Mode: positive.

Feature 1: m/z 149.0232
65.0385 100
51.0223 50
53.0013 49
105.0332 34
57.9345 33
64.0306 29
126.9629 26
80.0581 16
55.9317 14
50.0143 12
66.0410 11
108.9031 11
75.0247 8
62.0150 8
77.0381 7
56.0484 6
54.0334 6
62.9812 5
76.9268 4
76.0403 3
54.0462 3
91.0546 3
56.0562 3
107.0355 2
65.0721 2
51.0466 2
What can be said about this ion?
Ion formula C8H5O3+; adduct and structure open. Estimated probability 1.00. Retention 797 s.
Assigned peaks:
  105.0332: C7H5O+
  77.0381: C6H5+
  65.0385: C5H5+
  64.0306: C5H4+•
  53.0013: C3HO+
  51.0223: C4H3+
  50.0143: C4H2+•

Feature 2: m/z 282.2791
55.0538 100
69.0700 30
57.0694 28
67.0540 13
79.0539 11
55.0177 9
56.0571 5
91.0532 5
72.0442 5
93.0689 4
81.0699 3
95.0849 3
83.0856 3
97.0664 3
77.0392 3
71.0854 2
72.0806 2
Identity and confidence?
Ion formula C18H36NO+; adduct and structure open. Estimated probability 1.00. Retention 885 s.
Assigned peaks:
  91.0532: C7H7+
  79.0539: C6H7+
  72.0442: C3H6NO+
  69.0700: C5H9+
  67.0540: C5H7+
  57.0694: C4H9+
  55.0538: C4H7+
  55.0177: C3H3O+

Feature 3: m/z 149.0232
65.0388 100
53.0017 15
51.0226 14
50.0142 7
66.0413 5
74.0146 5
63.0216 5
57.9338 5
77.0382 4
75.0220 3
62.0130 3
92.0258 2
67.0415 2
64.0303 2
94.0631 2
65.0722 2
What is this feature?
Ion formula C8H5O3+; adduct and structure open. Estimated probability 1.00. Retention 751 s.
Assigned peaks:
  77.0382: C6H5+
  65.0388: C5H5+
  53.0017: C3HO+
  51.0226: C4H3+

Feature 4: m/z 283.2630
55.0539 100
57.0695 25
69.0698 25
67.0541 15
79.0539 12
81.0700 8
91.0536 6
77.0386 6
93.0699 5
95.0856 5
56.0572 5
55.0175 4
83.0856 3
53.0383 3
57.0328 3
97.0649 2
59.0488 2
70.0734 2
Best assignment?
Ion formula C18H35O2+; adduct and structure open. Estimated probability 1.00. Retention 762 s.
Assigned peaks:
  95.0856: C7H11+
  93.0699: C7H9+
  91.0536: C7H7+
  81.0700: C6H9+
  79.0539: C6H7+
  77.0386: C6H5+
  69.0698: C5H9+
  67.0541: C5H7+
  57.0695: C4H9+
  55.0539: C4H7+
  55.0175: C3H3O+

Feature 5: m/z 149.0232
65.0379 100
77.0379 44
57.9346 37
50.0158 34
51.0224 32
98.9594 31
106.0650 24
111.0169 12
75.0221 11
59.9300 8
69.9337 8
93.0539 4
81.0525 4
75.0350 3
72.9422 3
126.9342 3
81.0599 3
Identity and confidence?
Ion formula C8H5O3+; adduct and structure open. Estimated probability 0.92. Retention 923 s.
Assigned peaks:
  77.0379: C6H5+
  65.0379: C5H5+
  51.0224: C4H3+
  50.0158: C4H2+•

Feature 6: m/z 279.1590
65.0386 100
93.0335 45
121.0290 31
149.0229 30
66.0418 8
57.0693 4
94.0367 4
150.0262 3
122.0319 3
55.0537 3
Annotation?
Ion C16H23O4+, likely [M+H]+ of C16H22O4; structure open. Likely class: Benzene and substituted derivatives. Estimated probability 0.99. Retention 746 s.
Assigned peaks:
  149.0229: C8H5O3+
  121.0290: C7H5O2+
  93.0335: C6H5O+
  65.0386: C5H5+
  57.0693: C4H9+
Candidates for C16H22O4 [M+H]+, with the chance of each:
  Dibutyl phthalate, CCCCOC(=O)c1ccccc1C(=O)OCCCC: 30%
  Diisobutyl phthalate, CC(C)COC(=O)c1ccccc1C(=O)OCC(C)C: 10%
  Octyl hydrogen phthalate, CCCCCCCCOC(=O)c1ccccc1C(=O)O: 8%
  Butyl isobutyl phthalate, CCCCOC(=O)c1ccccc1C(=O)OCC(C)C: 3%
  other: 49%

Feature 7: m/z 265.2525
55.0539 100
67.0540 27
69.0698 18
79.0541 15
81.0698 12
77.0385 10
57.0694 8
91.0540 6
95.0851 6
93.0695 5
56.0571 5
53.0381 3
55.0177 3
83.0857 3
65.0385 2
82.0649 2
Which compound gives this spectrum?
Ion formula C18H33O+; adduct and structure open. Estimated probability 1.00. Retention 760 s.
Assigned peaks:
  95.0851: C7H11+
  93.0695: C7H9+
  91.0540: C7H7+
  81.0698: C6H9+
  79.0541: C6H7+
  77.0385: C6H5+
  69.0698: C5H9+
  67.0540: C5H7+
  57.0694: C4H9+
  55.0539: C4H7+

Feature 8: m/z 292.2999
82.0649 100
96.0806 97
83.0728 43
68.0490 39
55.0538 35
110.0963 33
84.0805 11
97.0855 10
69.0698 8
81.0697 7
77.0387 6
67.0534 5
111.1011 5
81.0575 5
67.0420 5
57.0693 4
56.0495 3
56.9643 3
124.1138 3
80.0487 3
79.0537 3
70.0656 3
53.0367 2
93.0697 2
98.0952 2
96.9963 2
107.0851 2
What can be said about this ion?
Ion C20H38N+, likely [M+H]+ of C20H37N; structure open. Estimated probability 0.95. Retention 689 s.
Assigned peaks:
  110.0963: C7H12N+
  96.0806: C6H10N+
  84.0805: C5H10N+
  82.0649: C5H8N+
  81.0697: C6H9+
  77.0387: C6H5+
  69.0698: C5H9+
  68.0490: C4H6N+
  67.0534: C5H7+
  57.0693: C4H9+
  55.0538: C4H7+
Candidates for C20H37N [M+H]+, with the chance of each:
  CCCCCCC=CCCCCCCCC1CCN=C1C (in silico): 10%
  other: 90%

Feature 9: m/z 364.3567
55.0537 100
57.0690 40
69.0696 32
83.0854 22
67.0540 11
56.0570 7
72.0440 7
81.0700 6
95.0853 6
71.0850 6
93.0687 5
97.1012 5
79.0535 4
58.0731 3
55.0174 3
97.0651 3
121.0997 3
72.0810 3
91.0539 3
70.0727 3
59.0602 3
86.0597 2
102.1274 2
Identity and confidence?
Ion formula C24H46NO+; adduct and structure open. Estimated probability 0.99. Retention 1073 s.
Assigned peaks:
  97.1012: C7H13+
  95.0853: C7H11+
  93.0687: C7H9+
  83.0854: C6H11+
  81.0700: C6H9+
  79.0535: C6H7+
  72.0440: C3H6NO+
  71.0850: C5H11+
  69.0696: C5H9+
  67.0540: C5H7+
  57.0690: C4H9+
  55.0537: C4H7+

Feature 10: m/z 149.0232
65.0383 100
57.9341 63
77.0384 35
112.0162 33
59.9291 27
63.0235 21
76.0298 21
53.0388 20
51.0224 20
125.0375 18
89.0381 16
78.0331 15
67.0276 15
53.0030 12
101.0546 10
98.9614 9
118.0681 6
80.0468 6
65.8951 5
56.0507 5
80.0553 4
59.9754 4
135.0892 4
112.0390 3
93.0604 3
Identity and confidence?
Ion formula C8H5O3+; adduct and structure open. Estimated probability 0.99. Retention 926 s.
Assigned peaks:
  77.0384: C6H5+
  76.0298: C6H4+•
  65.0383: C5H5+
  63.0235: C5H3+
  53.0030: C3HO+
  51.0224: C4H3+

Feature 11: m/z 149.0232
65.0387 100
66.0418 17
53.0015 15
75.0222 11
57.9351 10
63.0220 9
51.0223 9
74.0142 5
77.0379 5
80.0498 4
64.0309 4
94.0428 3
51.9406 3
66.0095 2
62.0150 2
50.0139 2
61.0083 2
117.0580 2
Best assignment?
Ion formula C8H5O3+; adduct and structure open. Estimated probability 1.00. Retention 754 s.
Assigned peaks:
  77.0379: C6H5+
  65.0387: C5H5+
  63.0220: C5H3+
  53.0015: C3HO+
  51.0223: C4H3+

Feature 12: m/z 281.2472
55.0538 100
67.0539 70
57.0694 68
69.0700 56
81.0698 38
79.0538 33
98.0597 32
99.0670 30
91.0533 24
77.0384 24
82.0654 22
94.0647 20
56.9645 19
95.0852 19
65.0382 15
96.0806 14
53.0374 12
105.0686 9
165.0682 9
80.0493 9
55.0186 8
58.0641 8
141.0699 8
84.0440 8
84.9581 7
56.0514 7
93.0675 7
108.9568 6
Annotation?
Ion formula C18H33O2+; adduct and structure open. Likely class: Fatty Acyls. Estimated probability 1.00. Retention 794 s.
Assigned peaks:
  95.0852: C7H11+
  91.0533: C7H7+
  81.0698: C6H9+
  79.0538: C6H7+
  77.0384: C6H5+
  69.0700: C5H9+
  67.0539: C5H7+
  65.0382: C5H5+
  57.0694: C4H9+
  55.0538: C4H7+
  55.0186: C3H3O+

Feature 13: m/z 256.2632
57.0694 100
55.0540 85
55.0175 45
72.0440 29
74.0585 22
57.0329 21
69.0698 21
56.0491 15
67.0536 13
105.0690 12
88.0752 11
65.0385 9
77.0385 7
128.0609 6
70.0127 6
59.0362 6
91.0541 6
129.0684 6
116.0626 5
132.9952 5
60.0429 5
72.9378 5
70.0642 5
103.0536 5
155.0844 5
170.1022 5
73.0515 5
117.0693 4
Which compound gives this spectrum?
Ion C16H34NO+, likely [M+H]+ of C16H33NO; structure open. Estimated probability 0.96. Retention 854 s.
Assigned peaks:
  88.0752: C4H10NO+
  72.0440: C3H6NO+
  70.0642: C4H8N+
  69.0698: C5H9+
  67.0536: C5H7+
  65.0385: C5H5+
  57.0694: C4H9+
  57.0329: C3H5O+
  56.0491: C3H6N+
  55.0540: C4H7+
  55.0175: C3H3O+
Candidates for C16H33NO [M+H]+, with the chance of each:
  Palmitamide, CCCCCCCCCCCCCCCC(N)=O: 8%
  other: 92%

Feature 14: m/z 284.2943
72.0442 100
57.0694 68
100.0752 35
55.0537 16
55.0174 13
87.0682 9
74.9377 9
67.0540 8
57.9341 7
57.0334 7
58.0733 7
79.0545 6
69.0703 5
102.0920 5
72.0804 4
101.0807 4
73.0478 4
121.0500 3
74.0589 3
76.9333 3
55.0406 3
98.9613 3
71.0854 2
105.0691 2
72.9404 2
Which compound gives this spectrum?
Ion C18H38NO+, likely [M+H]+ of C18H37NO; structure open. Estimated probability 0.95. Retention 987 s.
Assigned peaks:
  102.0920: C5H12NO+
  100.0752: C5H10NO+
  79.0545: C6H7+
  72.0442: C3H6NO+
  69.0703: C5H9+
  67.0540: C5H7+
  57.0694: C4H9+
  57.0334: C3H5O+
  55.0537: C4H7+
  55.0174: C3H3O+

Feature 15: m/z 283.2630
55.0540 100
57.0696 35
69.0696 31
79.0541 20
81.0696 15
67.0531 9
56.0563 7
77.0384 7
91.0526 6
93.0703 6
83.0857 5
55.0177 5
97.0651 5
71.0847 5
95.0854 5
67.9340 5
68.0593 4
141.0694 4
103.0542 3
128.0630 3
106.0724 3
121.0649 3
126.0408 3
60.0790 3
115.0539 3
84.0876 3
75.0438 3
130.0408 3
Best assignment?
Ion formula C18H35O2+; adduct and structure open. Estimated probability 1.00. Retention 766 s.
Assigned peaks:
  97.0651: C6H9O+
  95.0854: C7H11+
  93.0703: C7H9+
  83.0857: C6H11+
  81.0696: C6H9+
  79.0541: C6H7+
  77.0384: C6H5+
  71.0847: C5H11+
  69.0696: C5H9+
  57.0696: C4H9+
  55.0540: C4H7+
  55.0177: C3H3O+

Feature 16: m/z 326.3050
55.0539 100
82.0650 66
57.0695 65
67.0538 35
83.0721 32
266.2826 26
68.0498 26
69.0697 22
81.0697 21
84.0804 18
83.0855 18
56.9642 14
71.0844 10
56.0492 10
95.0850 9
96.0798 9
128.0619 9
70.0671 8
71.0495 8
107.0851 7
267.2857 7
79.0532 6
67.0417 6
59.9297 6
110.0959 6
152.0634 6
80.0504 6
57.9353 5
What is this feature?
Ion C20H40NO2+, likely [M+H]+ of C20H39NO2; structure open. Estimated probability 0.93. Retention 852 s.
Assigned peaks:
  266.2826: C18H36N+
  110.0959: C7H12N+
  107.0851: C8H11+
  96.0798: C6H10N+
  95.0850: C7H11+
  84.0804: C5H10N+
  83.0855: C6H11+
  82.0650: C5H8N+
  81.0697: C6H9+
  79.0532: C6H7+
  71.0844: C5H11+
  71.0495: C4H7O+
  69.0697: C5H9+
  68.0498: C4H6N+
  67.0538: C5H7+
  57.0695: C4H9+
  56.0492: C3H6N+
  55.0539: C4H7+
Candidates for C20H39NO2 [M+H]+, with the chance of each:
  N-[(E,2S,3R)-3-hydroxyoctadec-4-en-2-yl]acetamide, CCCCCCCCCCCCCC=CC(O)C(C)NC(C)=O: 32%
  other: 68%

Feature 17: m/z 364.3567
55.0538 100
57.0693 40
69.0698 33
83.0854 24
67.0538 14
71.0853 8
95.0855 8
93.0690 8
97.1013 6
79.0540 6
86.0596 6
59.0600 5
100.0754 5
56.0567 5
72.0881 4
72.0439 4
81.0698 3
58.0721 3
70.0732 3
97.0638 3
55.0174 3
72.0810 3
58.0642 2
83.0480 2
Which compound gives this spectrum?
Ion formula C24H46NO+; adduct and structure open. Estimated probability 0.99. Retention 1065 s.
Assigned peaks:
  100.0754: C5H10NO+
  97.1013: C7H13+
  95.0855: C7H11+
  93.0690: C7H9+
  86.0596: C4H8NO+
  83.0854: C6H11+
  79.0540: C6H7+
  72.0439: C3H6NO+
  71.0853: C5H11+
  69.0698: C5H9+
  67.0538: C5H7+
  57.0693: C4H9+
  55.0538: C4H7+

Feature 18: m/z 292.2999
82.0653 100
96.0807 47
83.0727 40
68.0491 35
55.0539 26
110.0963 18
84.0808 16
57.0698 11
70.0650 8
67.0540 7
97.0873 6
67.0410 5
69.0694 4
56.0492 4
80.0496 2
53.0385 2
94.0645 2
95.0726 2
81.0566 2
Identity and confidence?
Ion C20H38N+, likely [M+H]+ of C20H37N; structure open. Estimated probability 0.95. Retention 726 s.
Assigned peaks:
  110.0963: C7H12N+
  96.0807: C6H10N+
  84.0808: C5H10N+
  82.0653: C5H8N+
  70.0650: C4H8N+
  69.0694: C5H9+
  68.0491: C4H6N+
  67.0540: C5H7+
  57.0698: C4H9+
  55.0539: C4H7+
Candidates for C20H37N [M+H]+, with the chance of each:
  CCCCCCC=CCCCCCCCC1CCN=C1C (in silico): 10%
  other: 90%

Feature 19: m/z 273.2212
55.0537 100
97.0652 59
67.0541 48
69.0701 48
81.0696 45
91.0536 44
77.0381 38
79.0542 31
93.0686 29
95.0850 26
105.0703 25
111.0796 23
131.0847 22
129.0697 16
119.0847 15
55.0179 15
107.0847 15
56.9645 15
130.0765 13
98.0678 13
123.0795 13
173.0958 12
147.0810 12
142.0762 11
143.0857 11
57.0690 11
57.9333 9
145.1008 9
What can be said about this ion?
Ion C19H29O+, likely [M+H]+ of C19H28O; structure open. Estimated probability 0.95. Retention 916 s.
Assigned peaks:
  173.0958: C12H13O+
  147.0810: C10H11O+
  145.1008: C11H13+
  143.0857: C11H11+
  131.0847: C10H11+
  130.0765: C10H10+•
  129.0697: C10H9+
  123.0795: C8H11O+
  119.0847: C9H11+
  111.0796: C7H11O+
  107.0847: C8H11+
  105.0703: C8H9+
  97.0652: C6H9O+
  95.0850: C7H11+
  91.0536: C7H7+
  81.0696: C6H9+
  79.0542: C6H7+
  77.0381: C6H5+
  69.0701: C5H9+
  67.0541: C5H7+
  57.0690: C4H9+
  55.0537: C4H7+
  55.0179: C3H3O+

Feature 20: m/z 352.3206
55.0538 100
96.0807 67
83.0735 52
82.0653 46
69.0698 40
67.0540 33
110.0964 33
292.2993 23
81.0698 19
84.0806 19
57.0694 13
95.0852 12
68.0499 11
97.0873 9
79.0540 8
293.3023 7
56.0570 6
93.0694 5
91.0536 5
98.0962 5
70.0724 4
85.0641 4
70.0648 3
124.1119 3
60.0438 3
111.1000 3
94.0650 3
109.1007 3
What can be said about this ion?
Ion formula C22H42NO2+; adduct and structure open. Estimated probability 0.98. Retention 871 s.
Assigned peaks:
  292.2993: C20H38N+
  110.0964: C7H12N+
  98.0962: C6H12N+
  96.0807: C6H10N+
  95.0852: C7H11+
  93.0694: C7H9+
  91.0536: C7H7+
  84.0806: C5H10N+
  82.0653: C5H8N+
  81.0698: C6H9+
  79.0540: C6H7+
  69.0698: C5H9+
  68.0499: C4H6N+
  67.0540: C5H7+
  57.0694: C4H9+
  55.0538: C4H7+

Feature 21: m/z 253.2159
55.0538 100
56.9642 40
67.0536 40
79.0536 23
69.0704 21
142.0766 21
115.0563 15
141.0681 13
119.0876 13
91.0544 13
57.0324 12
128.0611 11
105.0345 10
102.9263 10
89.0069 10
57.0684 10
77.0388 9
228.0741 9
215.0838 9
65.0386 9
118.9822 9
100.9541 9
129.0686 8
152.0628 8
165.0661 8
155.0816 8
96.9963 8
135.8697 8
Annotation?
Ion formula C16H29O2+; adduct and structure open. Estimated probability 0.98. Retention 701 s.
Assigned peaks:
  91.0544: C7H7+
  79.0536: C6H7+
  77.0388: C6H5+
  69.0704: C5H9+
  67.0536: C5H7+
  65.0386: C5H5+
  57.0324: C3H5O+
  55.0538: C4H7+
Candidates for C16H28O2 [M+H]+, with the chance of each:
  9E,11-Tetradecadienyl acetate, CCC=CC=CCCCCCCCCOC(C)=O: 11%
  other: 89%

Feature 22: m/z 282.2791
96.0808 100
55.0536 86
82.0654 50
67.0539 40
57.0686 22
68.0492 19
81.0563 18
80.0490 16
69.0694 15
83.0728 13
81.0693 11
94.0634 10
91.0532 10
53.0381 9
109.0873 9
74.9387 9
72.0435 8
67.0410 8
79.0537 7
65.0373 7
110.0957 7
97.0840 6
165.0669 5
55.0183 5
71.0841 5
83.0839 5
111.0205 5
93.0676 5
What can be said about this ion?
Ion C18H36NO+, likely [M+H]+ of C18H35NO; structure open. Estimated probability 0.94. Retention 1074 s.
Assigned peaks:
  110.0957: C7H12N+
  96.0808: C6H10N+
  91.0532: C7H7+
  82.0654: C5H8N+
  81.0693: C6H9+
  80.0490: C5H6N+
  79.0537: C6H7+
  72.0435: C3H6NO+
  69.0694: C5H9+
  68.0492: C4H6N+
  67.0539: C5H7+
  55.0536: C4H7+
  55.0183: C3H3O+
  53.0381: C4H5+

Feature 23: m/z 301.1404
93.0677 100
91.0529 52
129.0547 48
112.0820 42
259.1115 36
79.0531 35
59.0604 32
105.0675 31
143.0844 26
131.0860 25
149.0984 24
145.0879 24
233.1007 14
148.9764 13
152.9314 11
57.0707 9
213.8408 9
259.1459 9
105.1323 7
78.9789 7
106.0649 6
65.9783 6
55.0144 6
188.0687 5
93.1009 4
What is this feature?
Ion formula C16H22NaO4+; adduct and structure open. Estimated probability 0.92. Retention 1231 s.
Assigned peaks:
  143.0844: C11H11+
  131.0860: C10H11+
  129.0547: C6H9O3+
  79.0531: C6H7+
  78.9789: C2NaO2+
  57.0707: C4H9+
  55.0144: CH4NaO+

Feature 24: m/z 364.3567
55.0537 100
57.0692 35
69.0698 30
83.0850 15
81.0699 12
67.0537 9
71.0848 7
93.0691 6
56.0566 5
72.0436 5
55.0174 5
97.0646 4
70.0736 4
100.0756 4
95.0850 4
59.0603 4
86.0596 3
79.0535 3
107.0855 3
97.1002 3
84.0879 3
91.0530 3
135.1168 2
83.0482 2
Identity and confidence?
Ion formula C24H46NO+; adduct and structure open. Estimated probability 0.99. Retention 1067 s.
Assigned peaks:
  100.0756: C5H10NO+
  97.0646: C6H9O+
  93.0691: C7H9+
  83.0850: C6H11+
  81.0699: C6H9+
  72.0436: C3H6NO+
  71.0848: C5H11+
  69.0698: C5H9+
  67.0537: C5H7+
  57.0692: C4H9+
  55.0537: C4H7+
  55.0174: C3H3O+

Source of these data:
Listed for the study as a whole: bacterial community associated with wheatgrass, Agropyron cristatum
Instrument: Agilent iFunnel 6550 Q-ToF LC/MS System
Preparation in this study: Agilent Eclipse C18 column (1.8 um, 2.1x50 mm), water/acetonitrile gradient with 0.1% formic acid, 2-98% in 18 min, 0.4 mL/min; Agilent 6550 Q-ToF, positive mode MS/MS.
Study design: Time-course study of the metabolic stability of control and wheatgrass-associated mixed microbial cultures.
Sample metadata: material: mixed microbial culture
Study: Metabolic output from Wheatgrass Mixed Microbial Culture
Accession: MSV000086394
